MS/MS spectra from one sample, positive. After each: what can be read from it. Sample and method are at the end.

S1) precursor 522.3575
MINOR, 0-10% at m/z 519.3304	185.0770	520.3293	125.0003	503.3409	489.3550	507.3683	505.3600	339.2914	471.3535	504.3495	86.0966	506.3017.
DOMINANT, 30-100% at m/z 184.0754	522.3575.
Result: Ion formula C26H53NO7P+; adduct and structure open. Class: Glycerophospholipids. (p = 1.00). RT 459 s.

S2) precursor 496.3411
MINOR, 0-10% at m/z 125.0021	331.2644 [C22H35O2+]	95.0874 [C7H11+]	221.1550 [C14H21O2+]	443.3196	479.3381	461.3355	441.3006 [C21H46O7P+]	462.3344	477.3271	493.3205	173.1320	494.3907	187.1513	319.2333	494.3084	314.2773	194.1182.
INTERMEDIATE, 10-30% at m/z 313.2768 [C19H37O3+]	185.0796.
DOMINANT, 30-100% at m/z 184.0755	496.3413 [precursor].
Result: Ion formula C24H51NO7P+; adduct and structure open. Class: Glycerophospholipids. (p = 1.00). RT 447 s.

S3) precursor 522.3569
MINOR, 0-10% at m/z 504.3436 [C26H51NO6P+]	125.0000 [C2H6O4P+]	185.0804	519.3286	86.0958	258.1113	339.2925	505.3481	507.3719	520.3301	166.0640	506.3590	249.1836	520.3945	503.3339	487.3435	485.3278	279.2361	489.3589.
INTERMEDIATE, 10-30% at m/z 104.1076 [C5H14NO+].
DOMINANT, 30-100% at m/z 522.3564 [precursor]	184.0750.
Result: Fragments are those of a lysophosphatidylcholine. Mass fits LPC 18:1, C26H52NO7P, as [M+H]+. RT 467 s.

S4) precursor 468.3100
MINOR, 0-10% at m/z 296.2955 [C19H38NO+]	466.3216	199.1154	465.3580	449.2731	429.3313	145.1040	435.3273	159.0807 [C11H11O+]	95.0847 [C7H11+]	465.2909	162.1138 [C7H16NO3+]	252.1881	155.0144	162.1326.
INTERMEDIATE, 10-30% at m/z 450.3031 [C22H45NO6P+]	313.2778 [C19H37O3+]	328.2965	223.1692 [C14H23O2+]	451.3006.
DOMINANT, 30-100% at m/z 327.2918 [C20H39O3+]	468.3058 [precursor].
Result: [M+H]+ of LPE 17:0, C22H46NO7P (rule-based lipid annotation). RT 468 s.

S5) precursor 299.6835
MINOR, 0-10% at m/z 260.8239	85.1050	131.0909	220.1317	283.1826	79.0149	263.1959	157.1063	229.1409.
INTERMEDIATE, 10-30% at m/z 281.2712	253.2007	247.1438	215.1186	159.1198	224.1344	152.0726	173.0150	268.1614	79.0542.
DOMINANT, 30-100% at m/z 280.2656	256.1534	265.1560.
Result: Unknown. RT 399 s.

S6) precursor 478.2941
MINOR, 0-10% at m/z 461.3198	425.3028	462.3394	306.2795 [C20H36NO+]	147.1195	81.0693 [C6H9+]	184.0768 [C12H10NO+]	221.1526 [C14H21O2+]	476.2998	303.1929	131.0882	121.1052	331.2231	229.1633.
INTERMEDIATE, 10-30% at m/z 338.2816 [C17H41NO3P+]	475.3079	443.3163	459.3113	460.2866 [C23H43NO6P+]	149.0961 [C10H13O+].
DOMINANT, 30-100% at m/z 337.2743 [C21H37O3+]	478.2924 [precursor].
Result: Ion formula C23H45NO7P+; adduct and structure open. Class: Glycerophospholipids. (p = 0.95). RT 433 s.

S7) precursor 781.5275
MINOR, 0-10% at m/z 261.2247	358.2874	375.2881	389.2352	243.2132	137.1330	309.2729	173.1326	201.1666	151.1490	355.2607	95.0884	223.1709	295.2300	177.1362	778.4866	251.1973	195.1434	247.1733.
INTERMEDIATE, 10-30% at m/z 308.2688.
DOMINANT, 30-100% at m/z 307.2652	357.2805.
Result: No confident match or formula. RT 416 s.

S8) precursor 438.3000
MINOR, 0-10% at m/z 420.2916	155.0114 [C3H8O5P+]	364.2639	198.0556	395.2607	285.2992	419.3156	81.0688 [C6H9+]	297.2842	135.1190	397.2746	436.3235	307.2619	421.2932	95.0863 [C7H11+]	436.2646	98.9826	119.0865.
INTERMEDIATE, 10-30% at m/z 284.2953 [C18H38NO+]	267.2899.
DOMINANT, 30-100% at m/z 438.2999 [precursor]	266.2868 [C18H36N+].
Result: C21H44NO6P, [M+H]+: LPE O-16:1 or an isomer (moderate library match). Compound class: ether lysophosphatidylethanolamine. RT 464 s.

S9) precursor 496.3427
MINOR, 0-10% at m/z 185.0789	125.0010 [C2H6O4P+]	331.2634 [C22H35O2+]	479.3327	135.1161	221.1555	461.3309	81.0691	393.2386	477.3222	133.1055	263.2039	161.1346	459.3048	155.0099	239.1630	149.1311	88.0389	223.1712.
INTERMEDIATE, 10-30% at m/z 313.2731 [C19H37O3+].
DOMINANT, 30-100% at m/z 184.0750	496.3400 [precursor].
Result: Ion formula C24H51NO7P+; adduct and structure open. Class: Glycerophospholipids. (p = 1.00). RT 446 s.

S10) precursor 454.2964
MINOR, 0-10% at m/z 454.2941 [precursor]	257.2485	109.1030	239.2381	148.0630	451.3007	282.2837	315.2853	435.3071	308.2660	81.0707	262.2227	83.0851	159.1165	417.3159	85.0961	261.2227	417.2758	418.2985.
INTERMEDIATE, 10-30% at m/z 314.2797	307.2655 [C20H35O2+].
DOMINANT, 30-100% at m/z 313.2762 [C19H37O3+].
Result: Fragments are those of a lysophosphatidylethanolamine. Mass fits LPE 16:0, C21H44NO7P, as [M+H]+. RT 439 s.

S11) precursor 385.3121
MINOR, 0-10% at m/z 85.0261	95.0859 [C7H11+]	249.1886 [C16H25O2+]	109.1022 [C8H13+]	189.1648 [C14H21+]	149.1336 [C11H17+]	131.0848 [C10H11+]	327.2350 [C22H31O2+]	173.1349 [C13H17+]	177.1332	119.0906	303.2308 [C20H31O2+]	339.2721 [C24H35O+].
INTERMEDIATE, 10-30% at m/z 175.1509	133.1056	81.0704 [C6H9+]	201.1656 [C15H21+]	135.1164 [C10H15+]	383.3291	383.2538.
DOMINANT, 30-100% at m/z 385.3127 [precursor]	161.1334 [C12H17+].
Result: Ion formula C26H41O2+; adduct and structure open. Class: Steroids and steroid derivatives. (p = 0.97). RT 460 s.

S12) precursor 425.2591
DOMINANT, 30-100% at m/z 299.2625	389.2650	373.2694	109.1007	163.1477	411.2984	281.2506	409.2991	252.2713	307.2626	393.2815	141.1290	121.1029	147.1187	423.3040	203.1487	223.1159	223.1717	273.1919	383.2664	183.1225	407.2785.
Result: Unknown. RT 437 s.

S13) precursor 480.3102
MINOR, 0-10% at m/z 425.3509	313.2805	419.2526	477.3220	461.3241	161.1367	463.2979	443.3544	463.3392	345.2433 [C22H33O3+]	425.3064 [C21H46O6P+]	125.0023	478.3253	239.1667 [C14H23O3+].
INTERMEDIATE, 10-30% at m/z 104.1079 [C5H14NO+]	462.2999 [C23H45NO6P+]	184.0748 [C5H15NO4P+]	340.2937	165.0932 [C10H13O2+]	308.2978 [C20H38NO+].
DOMINANT, 30-100% at m/z 480.3108 [precursor]	339.2925 [C21H39O3+].
Result: Ion formula C23H47NO7P+; adduct and structure open. Class: Glycerophospholipids. (p = 1.00). RT 466 s.

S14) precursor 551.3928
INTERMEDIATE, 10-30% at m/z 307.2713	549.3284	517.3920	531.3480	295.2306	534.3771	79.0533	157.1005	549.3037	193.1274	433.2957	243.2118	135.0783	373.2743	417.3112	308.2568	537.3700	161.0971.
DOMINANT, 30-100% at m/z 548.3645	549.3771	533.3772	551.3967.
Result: No annotation. RT 449 s.

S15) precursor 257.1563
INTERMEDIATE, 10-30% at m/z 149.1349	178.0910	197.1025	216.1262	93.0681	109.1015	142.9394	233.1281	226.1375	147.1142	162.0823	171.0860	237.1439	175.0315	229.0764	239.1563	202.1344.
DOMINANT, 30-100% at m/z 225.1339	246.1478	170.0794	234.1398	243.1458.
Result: No confident match or formula. RT 409 s.

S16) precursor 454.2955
MINOR, 0-10% at m/z 148.0635	282.2841	239.2391	137.1330	81.0702	85.1032	313.2080	191.1474	315.2812	257.2536	261.2261	109.1024	116.0714	314.2333	417.3036	435.3248	216.0708	95.0852.
INTERMEDIATE, 10-30% at m/z 314.2796	307.2664 [C20H35O2+]	454.2974 [precursor].
DOMINANT, 30-100% at m/z 313.2756 [C19H37O3+].
Result: [M+H]+ of LPE 16:0, C21H44NO7P (rule-based lipid annotation). RT 440 s.

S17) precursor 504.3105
MINOR, 0-10% at m/z 175.1542	277.2118.
INTERMEDIATE, 10-30% at m/z 364.2982 [C19H43NO3P+]	502.3301	504.3122 [precursor]	489.3505	502.3935	502.2819	487.3464	121.1032 [C9H13+]	488.3469	295.2316	471.3514	221.1590	97.0648 [C6H9O+]	159.1190 [C12H15+]	141.0695	357.2814 [C24H37O2+]	485.3314	483.3320.
DOMINANT, 30-100% at m/z 363.2910 [C23H39O3+]	501.3178.
Result: LPE 20:3, C25H46NO7P, [M+H]+; lysophosphatidylethanolamine by its class-specific fragments. RT 446 s.

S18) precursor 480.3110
MINOR, 0-10% at m/z 308.2960 [C20H38NO+]	313.2745 [C19H37O3+]	463.3055	216.0630	425.3442	198.0545	419.2590	165.0930	461.3294	478.3203	443.3176	477.3158	211.1558	133.1021	221.1528	477.2819	223.1674	109.1010.
INTERMEDIATE, 10-30% at m/z 340.2946	462.3009 [C23H45NO6P+].
DOMINANT, 30-100% at m/z 339.2915 [C21H39O3+]	480.3105 [precursor].
Result: LPE 18:1, C23H46NO7P, [M+H]+; lysophosphatidylethanolamine by its class-specific fragments. RT 463 s.

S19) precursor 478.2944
MINOR, 0-10% at m/z 475.3094	443.3168	476.3239	459.3107	417.2393 [C21H38O6P+]	223.1707 [C14H23O2+]	216.0653	333.2841	361.2370 [C22H33O4+]	135.1174 [C10H15+]	345.2369	349.2335	161.1323 [C12H17+]	306.2820 [C20H36NO+]	462.3318	149.0953 [C10H13O+]	313.2516 [C22H33O+].
INTERMEDIATE, 10-30% at m/z 460.2835 [C23H43NO6P+]	461.3271	338.2793.
DOMINANT, 30-100% at m/z 478.2936 [precursor]	337.2760 [C21H37O3+].
Result: LPE 18:2, C23H44NO7P, [M+H]+; lysophosphatidylethanolamine by its class-specific fragments. RT 433 s.

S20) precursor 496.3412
MINOR, 0-10% at m/z 125.0011 [C2H6O4P+]	185.0774	461.3310	479.3402	331.2656	443.3215	459.3084	493.3149	314.2789	477.3272	393.2384	221.1570	106.0514	480.2715	478.3268	325.2706	494.3313	345.2773	175.1491.
INTERMEDIATE, 10-30% at m/z 313.2754 [C19H37O3+].
DOMINANT, 30-100% at m/z 184.0753	496.3419 [precursor].
Result: Ion formula C24H51NO7P+; adduct and structure open. Class: Glycerophospholipids. (p = 1.00). RT 444 s.

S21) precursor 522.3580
MINOR, 0-10% at m/z 520.3345	125.0003 [C2H6O4P+]	519.3283	185.0782	505.3567	86.0954	339.2959	520.3757	489.3581	503.3313	81.0692	251.0668	340.2977	485.3332	504.3472	471.3538	519.3901	249.1850	119.0827	487.3397.
DOMINANT, 30-100% at m/z 184.0750	522.3568 [precursor].
Result: Ion formula C26H53NO7P+; adduct and structure open. Class: Glycerophospholipids. (p = 1.00). RT 458 s.

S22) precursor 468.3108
MINOR, 0-10% at m/z 123.1159.
INTERMEDIATE, 10-30% at m/z 314.2764	135.1175 [C10H15+]	449.2786	116.0703 [C5H10NO2+]	85.0654 [C5H9O+]	121.1031 [C9H13+]	328.2973	109.1009 [C8H13+]	433.3071	452.3156	435.3163	76.0756 [C3H10NO+]	415.2918	145.1000	189.0912 [C12H13O2+]	229.0466 [C6H14O7P+]	434.3754.
DOMINANT, 30-100% at m/z 468.3112 [precursor]	313.2759 [C19H37O3+]	327.2912 [C20H39O3+]	155.0115 [C3H8O5P+].
Result: [M+H]+ of LPE 17:0, C22H46NO7P (rule-based lipid annotation). RT 461 s.

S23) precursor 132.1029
MINOR, 0-10% at m/z 87.0995	113.9621	114.0551	116.0725	86.0741	113.9468.
DOMINANT, 30-100% at m/z 132.1030 [precursor]	86.0956 [C5H12N+].
Result: Ion C6H14NO2+, likely [M+H]+ of C6H13NO2; structure open. Class: Carboxylic acids and derivatives. (p = 0.98). RT 453 s.

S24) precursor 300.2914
MINOR, 0-10% at m/z 83.0861 [C6H11+]	263.2368	97.0636	271.2844	254.2877 [C17H36N+]	281.2503	283.2951	81.0692 [C6H9+]	85.0991	283.2645 [C18H35O2+]	259.1696	273.1661	95.0859 [C7H11+]	109.0998	151.1498 [C11H19+]	111.1154	284.2946	97.1022 [C7H13+]	123.0967.
INTERMEDIATE, 10-30% at m/z 270.2820 [C17H36NO+]	282.2806 [C18H36NO+].
DOMINANT, 30-100% at m/z 300.2918 [precursor].
Result: Ion formula C18H38NO2+; adduct and structure open. (p = 0.99). RT 463 s.

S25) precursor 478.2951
INTERMEDIATE, 10-30% at m/z 338.2790	443.3172	331.2643 [C22H35O2+]	221.1549 [C14H21O2+]	476.3071	476.3394	239.1662 [C14H23O3+]	135.1178 [C10H15+]	249.1887 [C16H25O2+]	95.0869 [C7H11+]	349.2849	159.1167 [C12H15+]	417.2340	462.3359	163.1494 [C12H19+]	476.2759	123.0797 [C8H11O+].
DOMINANT, 30-100% at m/z 478.2914 [precursor]	337.2740 [C21H37O3+]	461.3246	475.3058	460.2834 [C23H43NO6P+].
Result: [M+H]+ of LPE 18:2, C23H44NO7P (rule-based lipid annotation). RT 436 s.

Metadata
Sample origin: Mus musculus
Mass spectrometer: maXis
Preparation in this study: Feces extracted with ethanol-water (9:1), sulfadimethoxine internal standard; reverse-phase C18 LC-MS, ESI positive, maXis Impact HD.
Treatment: high-fat diet
Strain: C57Bl/6
Health: obese, CD8KO
Material: feces
Extract: ethanol-water (9:1)
Time: 6 months
Method: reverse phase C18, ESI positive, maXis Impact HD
Antibiotics: none
Genotype: Cd8a knockout
Data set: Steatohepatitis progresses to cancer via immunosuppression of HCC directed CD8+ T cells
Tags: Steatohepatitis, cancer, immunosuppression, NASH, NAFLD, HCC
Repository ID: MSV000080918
